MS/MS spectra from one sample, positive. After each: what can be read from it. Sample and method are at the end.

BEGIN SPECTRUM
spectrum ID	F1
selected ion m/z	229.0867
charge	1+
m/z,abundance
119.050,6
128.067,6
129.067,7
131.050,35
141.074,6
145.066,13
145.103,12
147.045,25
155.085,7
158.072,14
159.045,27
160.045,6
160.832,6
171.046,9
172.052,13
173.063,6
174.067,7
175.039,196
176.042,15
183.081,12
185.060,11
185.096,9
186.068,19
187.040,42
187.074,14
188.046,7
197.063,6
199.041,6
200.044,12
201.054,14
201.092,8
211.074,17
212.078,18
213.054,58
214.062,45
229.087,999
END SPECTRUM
Ion C14H13O3+, likely [M+H]+ of C14H12O3; structure open. Retention 485 s.
Ranked candidates for C14H12O3 [M+H]+: 0.19 Seselin, CC1(C)C=Cc2c(ccc3ccc(=O)oc23)O1; 0.11 Xanthyletin, CC1(C)C=Cc2cc3ccc(=O)oc3cc2O1; 0.70 something else
Assigned peaks: 131.050 = C9H7O+ (loss of C5H6O2); 145.066 = C10H9O+ (loss of C4H4O2); 147.045 = C9H7O2+ (loss of C5H6O); 175.039 = C10H7O3+ (loss of C4H6); 183.081 = C13H11O+ (loss of CH2O2); 185.060 = C12H9O2+ (loss of C2H4O); 185.096 = C13H13O+ (loss of CO2); 187.040 = C11H7O3+ (loss of C3H6); 201.054 = C12H9O3+ (loss of C2H4); 213.054 = C13H9O3+ (loss of CH4); 214.062 = C13H10O3+•; 229.087 = C14H13O3+ (precursor)

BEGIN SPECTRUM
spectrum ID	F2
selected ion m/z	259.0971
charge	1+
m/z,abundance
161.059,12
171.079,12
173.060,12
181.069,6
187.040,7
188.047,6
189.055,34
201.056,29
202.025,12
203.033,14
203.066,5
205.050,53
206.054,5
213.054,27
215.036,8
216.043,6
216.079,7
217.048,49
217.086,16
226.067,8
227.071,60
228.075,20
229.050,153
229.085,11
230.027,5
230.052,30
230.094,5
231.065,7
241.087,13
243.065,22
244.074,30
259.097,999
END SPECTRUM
Ion C15H15O4+, likely [M+H]+ of C15H14O4; structure open. Class: Coumarins and derivatives. Retention 548 s.
Ranked candidates for C15H14O4 [M+H]+: 0.24 Xanthoxyletin, COc1c2c(cc3oc(=O)ccc13)OC(C)(C)C=C2; 0.07 5-Methoxyseselin, COc1cc2c(c3oc(=O)ccc13)C=CC(C)(C)O2; 0.69 something else
Assigned peaks: 161.059 = C10H9O2+ (loss of C5H6O2); 173.060 = C11H9O2+ (loss of C4H6O2); 187.040 = C11H7O3+ (loss of C4H8O); 189.055 = C11H9O3+ (loss of C4H6O); 205.050 = C11H9O4+ (loss of C4H6); 213.054 = C13H9O3+ (loss of C2H6O); 217.086 = C13H13O3+ (loss of C2H2O); 227.071 = C14H11O3+ (loss of CH4O); 229.050 = C13H9O4+ (loss of C2H6); 231.065 = C13H11O4+ (loss of C2H4); 243.065 = C14H11O4+ (loss of CH4); 259.097 = C15H15O4+ (precursor)

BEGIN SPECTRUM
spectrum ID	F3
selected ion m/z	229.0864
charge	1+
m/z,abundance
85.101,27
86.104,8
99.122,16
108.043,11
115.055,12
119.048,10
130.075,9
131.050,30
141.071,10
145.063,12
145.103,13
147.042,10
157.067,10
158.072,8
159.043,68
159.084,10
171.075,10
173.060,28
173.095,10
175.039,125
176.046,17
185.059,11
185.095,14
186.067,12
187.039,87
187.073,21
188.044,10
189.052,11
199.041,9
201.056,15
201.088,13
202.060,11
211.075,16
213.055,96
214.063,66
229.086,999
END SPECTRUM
Ion C14H13O3+, likely [M+H]+ of C14H12O3; structure open. Retention 491 s.
Ranked candidates for C14H12O3 [M+H]+: 0.19 Seselin, CC1(C)C=Cc2c(ccc3ccc(=O)oc23)O1; 0.11 Xanthyletin, CC1(C)C=Cc2cc3ccc(=O)oc3cc2O1; 0.70 something else
Assigned peaks: 115.055 = C9H7+; 131.050 = C9H7O+ (loss of C5H6O2); 141.071 = C11H9+ (loss of C3H4O3); 173.060 = C11H9O2+ (loss of C3H4O); 175.039 = C10H7O3+ (loss of C4H6); 176.046 = C10H8O3+•; 187.039 = C11H7O3+ (loss of C3H6); 201.056 = C12H9O3+ (loss of C2H4); 211.075 = C14H11O2+ (loss of H2O); 213.055 = C13H9O3+ (loss of CH4); 214.063 = C13H10O3+•; 229.086 = C14H13O3+ (precursor)

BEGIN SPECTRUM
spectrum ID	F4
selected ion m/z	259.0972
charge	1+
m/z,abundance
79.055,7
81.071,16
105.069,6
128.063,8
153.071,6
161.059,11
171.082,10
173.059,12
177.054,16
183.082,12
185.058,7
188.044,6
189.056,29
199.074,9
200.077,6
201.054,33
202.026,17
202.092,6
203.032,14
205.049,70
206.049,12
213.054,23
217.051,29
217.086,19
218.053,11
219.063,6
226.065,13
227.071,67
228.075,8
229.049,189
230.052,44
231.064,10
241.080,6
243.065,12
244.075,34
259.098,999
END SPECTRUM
Ion C15H15O4+, likely [M+H]+ of C15H14O4; structure open. Class: Coumarins and derivatives. Retention 482 s.
Ranked candidates for C15H14O4 [M+H]+: 0.24 Xanthoxyletin, COc1c2c(cc3oc(=O)ccc13)OC(C)(C)C=C2; 0.07 5-Methoxyseselin, COc1cc2c(c3oc(=O)ccc13)C=CC(C)(C)O2; 0.69 something else
Assigned peaks: 81.071 = C6H9+; 161.059 = C10H9O2+ (loss of C5H6O2); 177.054 = C10H9O3+ (loss of C5H6O); 201.054 = C12H9O3+ (loss of C3H6O); 205.049 = C11H9O4+ (loss of C4H6); 213.054 = C13H9O3+ (loss of C2H6O); 217.051 = C12H9O4+ (loss of C3H6); 217.086 = C13H13O3+ (loss of C2H2O); 227.071 = C14H11O3+ (loss of CH4O); 229.049 = C13H9O4+ (loss of C2H6); 243.065 = C14H11O4+ (loss of CH4); 259.098 = C15H15O4+ (precursor)

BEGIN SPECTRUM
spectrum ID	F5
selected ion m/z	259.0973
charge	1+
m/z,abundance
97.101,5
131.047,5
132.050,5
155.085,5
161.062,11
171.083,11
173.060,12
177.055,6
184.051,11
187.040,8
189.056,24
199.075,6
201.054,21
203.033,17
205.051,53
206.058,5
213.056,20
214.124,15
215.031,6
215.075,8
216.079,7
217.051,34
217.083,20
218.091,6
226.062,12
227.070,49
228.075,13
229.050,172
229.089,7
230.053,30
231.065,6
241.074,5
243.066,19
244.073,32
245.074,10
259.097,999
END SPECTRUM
Ion C15H15O4+, likely [M+H]+ of C15H14O4; structure open. Class: Coumarins and derivatives. Retention 512 s.
Ranked candidates for C15H14O4 [M+H]+: 0.24 Xanthoxyletin, COc1c2c(cc3oc(=O)ccc13)OC(C)(C)C=C2; 0.07 5-Methoxyseselin, COc1cc2c(c3oc(=O)ccc13)C=CC(C)(C)O2; 0.69 something else
Assigned peaks: 173.060 = C11H9O2+ (loss of C4H6O2); 187.040 = C11H7O3+ (loss of C4H8O); 201.054 = C12H9O3+ (loss of C3H6O); 203.033 = C11H7O4+ (loss of C4H8); 213.056 = C13H9O3+ (loss of C2H6O); 227.070 = C14H11O3+ (loss of CH4O); 229.050 = C13H9O4+ (loss of C2H6); 243.066 = C14H11O4+ (loss of CH4); 244.073 = C14H12O4+•; 259.097 = C15H15O4+ (precursor)

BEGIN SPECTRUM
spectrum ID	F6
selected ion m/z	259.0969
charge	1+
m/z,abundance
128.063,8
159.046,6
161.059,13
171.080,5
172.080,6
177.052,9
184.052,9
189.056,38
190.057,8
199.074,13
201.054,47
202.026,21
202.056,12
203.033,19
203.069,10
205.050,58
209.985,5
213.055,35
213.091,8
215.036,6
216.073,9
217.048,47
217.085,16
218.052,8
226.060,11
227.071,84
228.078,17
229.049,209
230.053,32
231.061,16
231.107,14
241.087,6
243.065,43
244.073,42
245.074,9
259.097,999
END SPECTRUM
Ion formula C15H15O4+; adduct and structure open. Class: Coumarins and derivatives. Retention 547 s.
Assigned peaks: 161.059 = C10H9O2+ (loss of C5H6O2); 201.054 = C12H9O3+ (loss of C3H6O); 202.026 = C11H6O4+•; 203.033 = C11H7O4+ (loss of C4H8); 205.050 = C11H9O4+ (loss of C4H6); 213.055 = C13H9O3+ (loss of C2H6O); 217.085 = C13H13O3+ (loss of C2H2O); 227.071 = C14H11O3+ (loss of CH4O); 229.049 = C13H9O4+ (loss of C2H6); 243.065 = C14H11O4+ (loss of CH4); 244.073 = C14H12O4+•; 259.097 = C15H15O4+ (precursor)

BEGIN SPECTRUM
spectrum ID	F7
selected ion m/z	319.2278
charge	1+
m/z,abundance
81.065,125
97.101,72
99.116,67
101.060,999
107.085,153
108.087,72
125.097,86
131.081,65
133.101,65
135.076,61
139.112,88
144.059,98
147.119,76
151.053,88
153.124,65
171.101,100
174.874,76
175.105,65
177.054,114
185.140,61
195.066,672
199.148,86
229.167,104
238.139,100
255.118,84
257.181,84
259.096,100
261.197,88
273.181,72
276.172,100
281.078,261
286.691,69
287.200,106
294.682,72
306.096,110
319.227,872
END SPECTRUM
Ion formula C20H31O3+; adduct and structure open. Retention 492 s.
Assigned peaks: 97.101 = C7H13+; 99.116 = C7H15+; 101.060 = C5H9O2+; 107.085 = C8H11+; 125.097 = C8H13O+; 133.101 = C10H13+; 139.112 = C9H15O+; 171.101 = C9H15O3+; 177.054 = C10H9O3+; 199.148 = C15H19+; 276.172 = C17H24O3+•; 287.200 = C19H27O2+ (loss of CH4O); 319.227 = C20H31O3+ (precursor)

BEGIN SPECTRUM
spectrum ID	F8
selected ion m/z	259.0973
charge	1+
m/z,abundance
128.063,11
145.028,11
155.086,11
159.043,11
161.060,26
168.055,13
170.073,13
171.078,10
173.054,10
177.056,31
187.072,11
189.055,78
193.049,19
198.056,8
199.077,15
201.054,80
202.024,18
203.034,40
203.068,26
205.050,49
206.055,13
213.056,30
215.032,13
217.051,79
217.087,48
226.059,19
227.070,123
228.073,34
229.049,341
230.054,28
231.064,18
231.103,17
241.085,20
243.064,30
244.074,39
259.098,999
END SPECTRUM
[M+H]+ of C15H14O4. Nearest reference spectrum Xanthoxyletin, COc1c2c(cc3oc(=O)ccc13)OC(C)(C)C=C2; the fit is partial, so an isomer is as likely. (Phenylpropanoids and polyketides > Coumarins and derivatives). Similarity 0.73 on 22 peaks. Retention 545 s.
Assigned peaks: 155.086 = C12H11+; 159.043 = C10H7O2+; 161.060 = C10H9O2+ (loss of C5H6O2); 201.054 = C12H9O3+ (loss of C3H6O); 203.034 = C11H7O4+ (loss of C4H8); 213.056 = C13H9O3+ (loss of C2H6O); 227.070 = C14H11O3+ (loss of CH4O); 229.049 = C13H9O4+ (loss of C2H6); 259.098 = C15H15O4+ (precursor)

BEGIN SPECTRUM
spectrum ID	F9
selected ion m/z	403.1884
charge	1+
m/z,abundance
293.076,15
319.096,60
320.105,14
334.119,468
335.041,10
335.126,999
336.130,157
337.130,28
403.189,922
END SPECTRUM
Ion C24H28NaO4+, likely [M+Na]+ of C24H28O4; structure open. Retention 552 s.
Ranked candidates for C24H28O4 [M+Na]+: 0.26 Ponfolin, C=CC(C)(C)Oc1c2c(c(C(C)(C)C=C)c3oc(=O)ccc13)OC(C)(C)C=C2; 0.04 Clausarin, C=CC(C)(C)c1cc2c(O)c3c(c(C(C)(C)C=C)c2oc1=O)OC(C)(C)C=C3; 0.70 something else
Assigned peaks: 334.119 = C19H19NaO4+•; 335.126 = C19H20NaO4+ (loss of C5H8); 403.189 = C24H28NaO4+ (precursor)

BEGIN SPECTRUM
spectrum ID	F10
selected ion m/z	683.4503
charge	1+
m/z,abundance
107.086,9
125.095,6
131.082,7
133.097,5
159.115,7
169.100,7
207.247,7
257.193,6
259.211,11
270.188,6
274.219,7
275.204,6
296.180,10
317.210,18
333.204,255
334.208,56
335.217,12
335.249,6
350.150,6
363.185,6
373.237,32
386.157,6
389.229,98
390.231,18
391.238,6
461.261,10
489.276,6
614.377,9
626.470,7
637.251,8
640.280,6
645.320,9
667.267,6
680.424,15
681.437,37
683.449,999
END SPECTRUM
Ion C39H64NaO8+, likely [M+Na]+ of C39H64O8; structure open. Class: Fatty Acyls. Retention 542 s.
Assigned peaks: 333.204 = C18H30NaO4+; 373.237 = C23H33O4+; 389.229 = C21H34NaO5+; 683.449 = C39H64NaO8+ (precursor)

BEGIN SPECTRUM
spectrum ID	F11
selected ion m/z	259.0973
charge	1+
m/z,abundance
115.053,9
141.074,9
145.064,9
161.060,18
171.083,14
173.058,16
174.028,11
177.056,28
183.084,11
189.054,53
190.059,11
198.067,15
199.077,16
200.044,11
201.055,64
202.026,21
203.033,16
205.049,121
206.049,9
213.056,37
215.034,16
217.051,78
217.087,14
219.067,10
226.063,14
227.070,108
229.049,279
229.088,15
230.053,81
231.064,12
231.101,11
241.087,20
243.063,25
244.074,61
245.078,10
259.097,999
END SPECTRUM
Ion formula C15H15O4+; adduct and structure open. Class: Coumarins and derivatives. Retention 515 s.
Assigned peaks: 161.060 = C10H9O2+ (loss of C5H6O2); 177.056 = C10H9O3+ (loss of C5H6O); 189.054 = C11H9O3+ (loss of C4H6O); 201.055 = C12H9O3+ (loss of C3H6O); 203.033 = C11H7O4+ (loss of C4H8); 205.049 = C11H9O4+ (loss of C4H6); 215.034 = C12H7O4+ (loss of C3H8); 217.087 = C13H13O3+ (loss of C2H2O); 227.070 = C14H11O3+ (loss of CH4O); 229.049 = C13H9O4+ (loss of C2H6); 231.064 = C13H11O4+ (loss of C2H4); 244.074 = C14H12O4+•; 259.097 = C15H15O4+ (precursor)

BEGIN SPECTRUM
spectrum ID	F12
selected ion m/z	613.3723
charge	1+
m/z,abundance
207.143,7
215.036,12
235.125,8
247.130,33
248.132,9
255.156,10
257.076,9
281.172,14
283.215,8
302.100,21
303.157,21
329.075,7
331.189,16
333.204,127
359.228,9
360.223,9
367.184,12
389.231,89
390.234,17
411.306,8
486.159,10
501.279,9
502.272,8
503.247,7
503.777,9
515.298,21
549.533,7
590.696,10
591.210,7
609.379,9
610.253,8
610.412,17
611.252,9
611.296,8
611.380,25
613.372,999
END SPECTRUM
Ion formula C34H54NaO8+; adduct and structure open. Retention 505 s.
Assigned peaks: 247.130 = C13H20NaO3+; 255.156 = C12H24NaO4+; 281.172 = C14H26NaO4+; 302.100 = C13H18O8+•; 303.157 = C16H24NaO4+; 331.189 = C18H28NaO4+; 333.204 = C18H30NaO4+; 411.306 = C31H39+; 613.372 = C34H54NaO8+ (precursor)

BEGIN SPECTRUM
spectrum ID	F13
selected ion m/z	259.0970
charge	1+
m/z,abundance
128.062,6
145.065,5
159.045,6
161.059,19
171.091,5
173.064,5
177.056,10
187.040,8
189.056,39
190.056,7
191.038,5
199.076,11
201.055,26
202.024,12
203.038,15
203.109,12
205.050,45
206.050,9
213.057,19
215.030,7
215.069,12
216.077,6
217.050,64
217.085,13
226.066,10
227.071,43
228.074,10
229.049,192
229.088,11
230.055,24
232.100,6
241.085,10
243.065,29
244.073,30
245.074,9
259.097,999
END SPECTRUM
Ion formula C15H15O4+; adduct and structure open. Class: Coumarins and derivatives. Retention 511 s.
Assigned peaks: 199.076 = C13H11O2+ (loss of C2H4O2); 201.055 = C12H9O3+ (loss of C3H6O); 205.050 = C11H9O4+ (loss of C4H6); 217.050 = C12H9O4+ (loss of C3H6); 217.085 = C13H13O3+ (loss of C2H2O); 227.071 = C14H11O3+ (loss of CH4O); 229.049 = C13H9O4+ (loss of C2H6); 243.065 = C14H11O4+ (loss of CH4); 244.073 = C14H12O4+•; 259.097 = C15H15O4+ (precursor)

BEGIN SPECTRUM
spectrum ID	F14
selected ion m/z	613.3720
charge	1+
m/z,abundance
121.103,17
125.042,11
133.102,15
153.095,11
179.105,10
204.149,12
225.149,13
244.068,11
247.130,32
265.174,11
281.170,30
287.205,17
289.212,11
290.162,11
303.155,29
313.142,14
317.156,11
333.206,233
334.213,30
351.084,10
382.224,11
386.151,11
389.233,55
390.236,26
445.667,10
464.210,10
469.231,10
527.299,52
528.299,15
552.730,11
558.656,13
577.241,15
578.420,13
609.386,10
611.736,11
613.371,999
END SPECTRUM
Ion formula C34H54NaO8+; adduct and structure open. Retention 486 s.
Assigned peaks: 133.102 = C10H13+; 179.105 = C9H16NaO2+; 225.149 = C13H21O3+; 247.130 = C13H20NaO3+; 313.142 = C17H22NaO4+; 317.156 = C13H26NaO7+; 333.206 = C20H29O4+; 389.233 = C23H33O5+; 613.371 = C34H54NaO8+ (precursor)

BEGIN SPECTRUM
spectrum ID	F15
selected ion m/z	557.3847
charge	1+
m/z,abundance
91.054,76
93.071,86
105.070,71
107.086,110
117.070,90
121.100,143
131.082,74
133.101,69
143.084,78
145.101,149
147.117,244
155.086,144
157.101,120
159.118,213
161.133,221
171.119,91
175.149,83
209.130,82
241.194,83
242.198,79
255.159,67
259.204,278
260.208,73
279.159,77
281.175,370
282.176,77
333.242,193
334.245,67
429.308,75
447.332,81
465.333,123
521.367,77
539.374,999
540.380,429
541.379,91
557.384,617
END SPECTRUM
Ion formula C34H53O6+; adduct and structure open. Retention 543 s.
Assigned peaks: 91.054 = C7H7+; 105.070 = C8H9+; 107.086 = C8H11+; 117.070 = C9H9+; 121.100 = C9H13+; 133.101 = C10H13+; 145.101 = C11H13+; 147.117 = C11H15+; 155.086 = C12H11+; 157.101 = C12H13+; 161.133 = C12H17+; 175.149 = C13H19+; 255.159 = C14H23O4+; 279.159 = C16H23O4+; 281.175 = C16H25O4+; 333.242 = C21H33O3+; 539.374 = C34H51O5+ (loss of H2O); 557.384 = C34H53O6+ (precursor)

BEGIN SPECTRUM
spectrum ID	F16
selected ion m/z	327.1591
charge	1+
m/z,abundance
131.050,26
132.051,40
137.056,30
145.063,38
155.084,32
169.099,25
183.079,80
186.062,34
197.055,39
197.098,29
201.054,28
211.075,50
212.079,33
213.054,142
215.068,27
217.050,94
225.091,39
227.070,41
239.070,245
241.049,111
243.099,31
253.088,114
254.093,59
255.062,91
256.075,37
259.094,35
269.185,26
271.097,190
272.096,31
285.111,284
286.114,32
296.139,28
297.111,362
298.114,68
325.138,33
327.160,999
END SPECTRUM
Ion C20H23O4+, likely [M+H]+ of C20H22O4; structure open. Retention 541 s.
Ranked candidates for C20H22O4 [M+H]+: 0.29 Dentatin, C=CC(C)(C)c1c2c(c(OC)c3ccc(=O)oc13)C=CC(C)(C)O2; 0.17 C=CC(C)(C)c1c(OC)c2c(c3ccc(=O)oc13)OC(C)(C)C=C2; 0.54 something else
Assigned peaks: 131.050 = C9H7O+; 211.075 = C14H11O2+; 213.054 = C13H9O3+; 217.050 = C12H9O4+; 225.091 = C15H13O2+; 227.070 = C14H11O3+; 239.070 = C15H11O3+ (loss of C5H12O); 241.049 = C14H9O4+ (loss of C6H14); 254.093 = C16H14O3+•; 271.097 = C16H15O4+ (loss of C4H8); 285.111 = C17H17O4+ (loss of C3H6); 297.111 = C18H17O4+ (loss of C2H6); 327.160 = C20H23O4+ (precursor)

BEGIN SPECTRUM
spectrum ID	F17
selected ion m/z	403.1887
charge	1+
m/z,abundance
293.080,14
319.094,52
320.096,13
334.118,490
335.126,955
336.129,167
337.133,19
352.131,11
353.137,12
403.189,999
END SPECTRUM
Ion C24H28NaO4+, likely [M+Na]+ of C24H28O4; structure open. Retention 554 s.
Ranked candidates for C24H28O4 [M+Na]+: 0.26 Ponfolin, C=CC(C)(C)Oc1c2c(c(C(C)(C)C=C)c3oc(=O)ccc13)OC(C)(C)C=C2; 0.04 Clausarin, C=CC(C)(C)c1cc2c(O)c3c(c(C(C)(C)C=C)c2oc1=O)OC(C)(C)C=C3; 0.70 something else
Assigned peaks: 319.094 = C18H16NaO4+ (loss of C6H12); 334.118 = C19H19NaO4+•; 335.126 = C19H20NaO4+ (loss of C5H8); 403.189 = C24H28NaO4+ (precursor)

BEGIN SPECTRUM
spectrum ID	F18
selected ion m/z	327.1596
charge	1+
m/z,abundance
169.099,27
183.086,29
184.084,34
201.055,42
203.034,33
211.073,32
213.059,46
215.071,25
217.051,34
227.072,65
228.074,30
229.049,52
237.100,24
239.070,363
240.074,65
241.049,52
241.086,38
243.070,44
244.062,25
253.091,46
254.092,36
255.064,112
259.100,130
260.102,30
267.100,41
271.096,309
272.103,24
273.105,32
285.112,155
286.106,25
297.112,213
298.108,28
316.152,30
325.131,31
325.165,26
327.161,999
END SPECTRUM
Ion C20H23O4+, likely [M+H]+ of C20H22O4; structure open. Retention 543 s.
Ranked candidates for C20H22O4 [M+H]+: 0.29 Dentatin, C=CC(C)(C)c1c2c(c(OC)c3ccc(=O)oc13)C=CC(C)(C)O2; 0.17 C=CC(C)(C)c1c(OC)c2c(c3ccc(=O)oc13)OC(C)(C)C=C2; 0.54 something else
Assigned peaks: 201.055 = C12H9O3+; 203.034 = C11H7O4+; 215.071 = C13H11O3+; 217.051 = C12H9O4+; 229.049 = C13H9O4+ (loss of C7H14); 239.070 = C15H11O3+ (loss of C5H12O); 241.049 = C14H9O4+ (loss of C6H14); 241.086 = C15H13O3+ (loss of C5H10O); 271.096 = C16H15O4+ (loss of C4H8); 285.112 = C17H17O4+ (loss of C3H6); 297.112 = C18H17O4+ (loss of C2H6); 327.161 = C20H23O4+ (precursor)

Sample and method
Organism: Citrus sinensis
Instrument: maXis 4G
Preparation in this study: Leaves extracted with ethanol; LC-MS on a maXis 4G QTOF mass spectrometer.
Material: leaf
Method: maXis 4G LC-MS
Extract: ethanol
Project: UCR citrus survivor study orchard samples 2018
